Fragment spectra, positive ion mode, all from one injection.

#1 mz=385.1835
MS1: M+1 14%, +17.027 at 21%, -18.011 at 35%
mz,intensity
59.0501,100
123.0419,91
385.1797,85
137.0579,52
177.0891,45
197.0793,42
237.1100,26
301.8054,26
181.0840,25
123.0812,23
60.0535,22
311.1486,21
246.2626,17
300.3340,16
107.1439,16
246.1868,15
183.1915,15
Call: Not annotated. Retention 32 s. Collision energy 40.

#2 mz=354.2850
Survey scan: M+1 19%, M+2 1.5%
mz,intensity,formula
103.0760,100,C5H11O2+
59.0501,42,C3H7O+
87.0449,14,C4H7O2+
57.0708,7,C4H9+
175.1323,4,
119.0710,3,
163.1336,3,
55.0552,3,
89.0606,3,
101.0968,2,
83.0864,1,
301.7853,1,
Call: Ion C17H40NO6+, likely [M+NH4]+ of C17H36O6; structure open. Retention 34 s. Collision energy 40.
Ranked candidates for C17H36O6 [M+NH4]+: 38% CCCCOCCOCCOCOCCOCCOCCCC; 62% something else

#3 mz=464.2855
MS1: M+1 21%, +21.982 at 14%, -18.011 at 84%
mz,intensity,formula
102.1283,100,C6H16N+
97.0658,39,C6H9O+
99.0451,27,C5H7O2+
123.0815,25,C8H11O+
301.7920,23,
88.1129,22,C5H14N+
85.1018,16,C6H13+
113.0599,13,C6H9O2+
74.0972,12,C4H12N+
101.0606,12,C5H9O2+
95.0863,12,C7H11+
71.0500,11,C4H7O+
137.0965,10,C9H13O+
315.3790,10,
121.1016,10,C9H13+
144.0012,9,
109.0656,9,C7H9O+
Call: Tentative composition C22H42NO9+. Another ion of the same compound would help confirm this. Retention 35 s. Collision energy 40.

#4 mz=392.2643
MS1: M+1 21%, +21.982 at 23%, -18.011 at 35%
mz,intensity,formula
113.0602,100,C6H9O2+
69.0345,13,C4H5O+
97.0655,10,C6H9O+
99.0449,8,C5H7O2+
301.8059,8,
123.0808,7,C8H11O+
301.7726,6,
101.0609,6,C5H9O2+
149.0233,5,
115.0756,5,C6H11O2+
111.0808,5,C7H11O+
150.0267,5,
86.0192,4,
95.0866,4,C7H11+
219.9652,4,
274.2252,4,
234.0418,4,
218.8440,4,
246.2562,3,
51.0265,3,
Call: Composition C19H38NO7+; not identified further. Retention 35 s. Collision energy 40.
Ranked candidates for C19H34O7 [M+NH4]+: 7% C=C(C)C(=O)OCCOCCOCCOCCOC(=O)CCCCCC; 4% C#CCOCCOCCOCCOCCOCCCC(=O)OC(C)(C)C; 89% something else

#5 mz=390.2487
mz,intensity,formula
99.0447,100,C5H7O2+
97.0654,90,C6H9O+
127.0563,81,
301.7823,63,
95.0863,55,C7H11+
55.0552,52,C4H7+
123.0816,47,C8H11O+
301.8178,44,
157.0860,42,C8H13O3+
267.8373,42,
101.0609,41,C5H9O2+
123.1167,39,C9H15+
55.0186,36,C3H3O+
88.9535,34,
152.9083,34,
181.0053,31,
Call: Composition C19H36NO7+; not identified further. Another ion of the same compound would help confirm this. Retention 35 s. Collision energy 40.

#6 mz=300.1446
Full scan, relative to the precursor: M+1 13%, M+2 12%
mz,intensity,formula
300.1450,100,C14H22NO6+ precursor
106.0658,43,C7H8N+ loss of C7H14O6
93.0579,11,C6H7N+•
89.0607,5,C4H9O2+
282.1346,5,C14H20NO5+ loss of H2O
283.1743,3,
80.0499,2,C5H6N+
Call: C14H22NO6+ fits the precursor and fragments; [M+H]+ of C14H21NO6. Structure not assigned. Retention 36 s. Collision energy 40.

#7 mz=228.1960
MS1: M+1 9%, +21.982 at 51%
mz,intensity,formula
95.0864,100,C7H11+ loss of C6H15NO2
81.0709,48,C6H9+ loss of C7H17NO2
67.0552,42,C5H7+ loss of C8H19NO2
109.1019,39,C8H13+ loss of C5H13NO2
83.0866,39,C6H11+ loss of C7H15NO2
175.1487,37,C13H19+ loss of 2 H2O + NH3
55.0552,37,C4H7+ loss of C9H19NO2
106.0658,23,C7H8N+ loss of C6H18O2
193.1596,18,C13H21O+ loss of H2O + NH3
69.0711,17,C5H9+ loss of C8H17NO2
186.0587,16,
141.0012,15,
97.1021,14,C7H13+ loss of C6H13NO2
93.0709,12,C7H9+ loss of C6H17NO2
228.1960,11,C13H26NO2+ precursor
111.0815,10,C7H11O+ loss of C6H15NO
133.1024,8,C10H13+ loss of C3H13NO2
151.1483,7,C11H19+ loss of C2H7NO2
107.0863,7,C8H11+ loss of C5H15NO2
119.0863,7,C9H11+ loss of C4H15NO2
95.0503,6,C6H7O+ loss of C7H19NO
91.0549,6,C7H7+ loss of C6H19NO2
Call: Composition C13H26NO2+; not identified further. Retention 37 s. Collision energy 40.

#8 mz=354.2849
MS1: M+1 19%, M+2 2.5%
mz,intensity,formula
103.0760,100,C5H11O2+
59.0501,37,C3H7O+
87.0448,14,C4H7O2+
57.0708,6,C4H9+
175.1334,4,C9H19O3+ loss of C8H21NO3
55.0551,3,
101.0967,3,
163.1332,3,
119.0708,3,
89.0604,2,
301.8050,2,
107.0705,2,
83.0865,1,
354.2832,1,C17H40NO6+ precursor
Call: Ion C17H40NO6+, likely [M+NH4]+ of C17H36O6; structure open. Retention 39 s. Collision energy 40.
Ranked candidates for C17H36O6 [M+NH4]+: 38% CCCCOCCOCCOCOCCOCCOCCCC; 62% something else

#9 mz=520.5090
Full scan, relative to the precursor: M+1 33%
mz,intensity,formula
520.5093,100,C34H66NO2+ precursor
264.2691,91,
502.4987,67,
280.2648,37,C18H34NO+
102.1285,33,C6H16N+
81.0706,31,C6H9+
69.0707,30,C5H9+
67.0553,29,C5H7+
301.7858,28,
93.0707,27,C7H9+
55.0553,26,C4H7+
95.0863,24,C7H11+
121.1022,24,C9H13+
79.0553,24,C6H7+
82.0662,23,C5H8N+
97.0658,23,C6H9O+
83.0863,22,C6H11+
57.0712,19,C4H9+
123.0810,18,C8H11O+
89.0608,16,
337.3620,14,
171.1380,13,
Call: Lipid: Cer 18:1;O2/16:0 (C34H67NO3, [M+H-H2O]+). Double-bond positions are not determined. Retention 39 s. Collision energy 40.

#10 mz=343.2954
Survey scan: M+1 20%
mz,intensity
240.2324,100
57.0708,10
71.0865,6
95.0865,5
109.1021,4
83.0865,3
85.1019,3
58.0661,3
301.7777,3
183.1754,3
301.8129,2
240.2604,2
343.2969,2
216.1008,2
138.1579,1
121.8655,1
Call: Unassigned. Retention 39 s. Collision energy 40.

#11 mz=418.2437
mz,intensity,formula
201.1129,100,C10H17O4+
111.0447,86,C6H7O2+
401.2177,86,
129.0551,85,C6H9O3+
55.0553,76,C4H7+
101.0607,61,C5H9O2+
301.7827,59,
99.0447,34,C5H7O2+
312.8710,34,
77.0839,32,
184.0460,31,C4H10NO7+
108.0917,31,
Call: Composition C20H36NO8+; not identified further. Retention 42 s. Collision energy 40.

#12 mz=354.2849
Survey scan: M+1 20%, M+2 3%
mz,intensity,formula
103.0760,100,C5H11O2+
59.0500,36,C3H7O+
87.0448,13,C4H7O2+
57.0708,7,C4H9+
175.1327,4,
119.0706,4,
55.0552,3,
163.1327,3,
89.0605,3,
101.0967,2,
301.7833,2,
83.0864,1,
Call: Ion C17H40NO6+, likely [M+NH4]+ of C17H36O6; structure open. Class: Organooxygen compounds. Retention 43 s. Collision energy 40.
Ranked candidates for C17H36O6 [M+NH4]+: 38% CCCCOCCOCCOCOCCOCCOCCCC; 62% something else

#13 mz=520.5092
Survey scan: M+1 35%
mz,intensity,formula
264.2687,100,
520.5117,98,C34H66NO2+ precursor
502.4994,72,
280.2637,60,
55.0554,49,C4H7+
69.0708,41,C5H9+
79.0552,36,C6H7+
95.0866,35,C7H11+
67.0553,34,C5H7+
83.0864,31,C6H11+
81.0707,31,C6H9+
93.0708,23,C7H9+
301.7993,21,
102.1284,19,C6H16N+
57.0707,19,C4H9+
82.0660,18,C5H8N+
97.0656,17,C6H9O+
97.1021,16,C7H13+
474.1953,15,
88.1132,15,C5H14N+
427.3647,14,
285.1393,14,
Call: Lipid: Cer 18:1;O2/16:0 (C34H67NO3, [M+H-H2O]+). Retention 43 s. Collision energy 40.

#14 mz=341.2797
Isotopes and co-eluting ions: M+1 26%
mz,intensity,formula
216.1962,100,C12H26NO2+ loss of C7H11NO
198.1856,86,C12H24NO+ loss of C7H13NO2
100.1128,41,C6H14N+
341.2801,29,C19H37N2O3+ precursor
83.0863,26,C6H11+
323.2697,16,
55.0551,15,C4H7+
69.0708,10,C5H9+
154.1227,9,C9H16NO+ loss of C10H21NO2
97.1019,7,C7H13+
81.0707,7,C6H9+
95.0861,5,C7H11+
216.2198,5,
57.0707,5,C4H9+
109.1018,4,
171.1494,4,
121.1017,4,
67.0552,4,
301.7926,3,
163.1481,3,
79.0551,3,
123.1170,2,
Call: Composition C19H37N2O3+; not identified further. Class: Fatty Acyls. Retention 44 s. Collision energy 40.

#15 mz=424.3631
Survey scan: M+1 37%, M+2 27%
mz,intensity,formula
88.1130,100,
239.1496,71,C10H23O6+ loss of C12H27N
301.7971,68,
133.0868,43,
89.0607,40,
57.0346,35,C3H5O+
223.7431,31,
422.3354,31,
Call: Composition C22H50NO6+; not identified further. Class: Organooxygen compounds. Retention 47 s. Collision energy 40.

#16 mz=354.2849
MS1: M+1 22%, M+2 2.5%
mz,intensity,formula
103.0760,100,C5H11O2+
59.0501,39,C3H7O+
87.0449,12,C4H7O2+
57.0708,6,C4H9+
119.0712,4,
163.1326,4,
175.1333,3,
89.0607,3,
301.7852,2,
101.0966,2,
55.0551,2,
107.0708,1,
Call: Ion C17H40NO6+, likely [M+NH4]+ of C17H36O6; structure open. Class: Organooxygen compounds. Retention 48 s. Collision energy 40.
Ranked candidates for C17H36O6 [M+NH4]+: 38% CCCCOCCOCCOCOCCOCCOCCCC; 62% something else

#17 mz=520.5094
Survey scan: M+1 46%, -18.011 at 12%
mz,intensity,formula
502.4951,100,
520.5086,98,C34H66NO2+ precursor
264.2687,98,
67.0553,54,C5H7+
55.0552,51,C4H7+
280.2642,48,
69.0710,38,C5H9+
81.0709,37,C6H9+
79.0548,31,C6H7+
95.0863,31,C7H11+
93.0708,28,C7H9+
83.0868,27,C6H11+
82.0659,27,C5H8N+
97.1021,22,C7H13+
107.0864,22,C8H11+
57.0708,19,C4H9+
279.1452,15,
89.0609,14,
232.2348,14,
Call: Level 3: Cer 18:1;O2/16:0 | C34H67NO3 | [M+H-H2O]+. Retention 48 s. Collision energy 40.

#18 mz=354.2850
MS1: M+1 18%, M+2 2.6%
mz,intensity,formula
103.0760,100,C5H11O2+
59.0501,37,C3H7O+
87.0448,13,C4H7O2+
57.0708,7,C4H9+
175.1335,4,C9H19O3+ loss of C8H21NO3
119.0710,4,
55.0552,3,
163.1334,3,
101.0967,3,
89.0604,3,
301.7759,2,
301.8166,1,
83.0862,1,
Call: Ion C17H40NO6+, likely [M+NH4]+ of C17H36O6; structure open. Class: Organooxygen compounds. Retention 52 s. Collision energy 40.
Ranked candidates for C17H36O6 [M+NH4]+: 38% CCCCOCCOCCOCOCCOCCOCCCC; 62% something else

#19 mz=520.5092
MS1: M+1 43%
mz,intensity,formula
520.5111,100,C34H66NO2+ precursor
264.2688,80,
502.5006,57,C34H64NO+ loss of H2O
280.2648,46,C18H34NO+
69.0709,35,C5H9+
67.0553,30,C5H7+
93.0704,27,C7H9+
57.0709,25,C4H9+
81.0707,23,C6H9+
82.0659,21,C5H8N+
55.0553,20,C4H7+
95.0865,20,C7H11+
89.0605,19,
79.0551,17,C6H7+
83.0864,14,C6H11+
123.1182,12,C9H15+
97.1017,12,C7H13+
456.0240,11,
Call: Fragments are those of a ceramide. Mass fits Cer 18:1;O2/16:0, C34H67NO3, as [M+H-H2O]+. Double-bond positions are not determined. Retention 52 s. Collision energy 40.

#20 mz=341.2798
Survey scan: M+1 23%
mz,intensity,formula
216.1962,100,C12H26NO2+ loss of C7H11NO
198.1859,89,C12H24NO+ loss of C7H13NO2
154.1235,26,C9H16NO+ loss of C10H21NO2
100.1127,25,C6H14N+
323.2703,20,
171.1501,19,C9H19N2O+ loss of C10H18O2
341.2780,19,C19H37N2O3+ precursor
83.0862,18,C6H11+
55.0552,17,C4H7+
301.7905,15,
102.9049,9,
Call: Ion C19H37N2O3+, likely [M+H]+ of C19H36N2O3; structure open. Class: Fatty Acyls. Retention 53 s. Collision energy 40.
Ranked candidates for C19H36N2O3 [M+H]+: 30% CUDA (internal standard), O=C(O)CCCCCCCCCCCNC(=O)NC1CCCCC1; 70% something else

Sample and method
Mass spectrometer: Thermo Q Exactive HF hybrid Orbitrap
Run details: run type: blank
Dataset: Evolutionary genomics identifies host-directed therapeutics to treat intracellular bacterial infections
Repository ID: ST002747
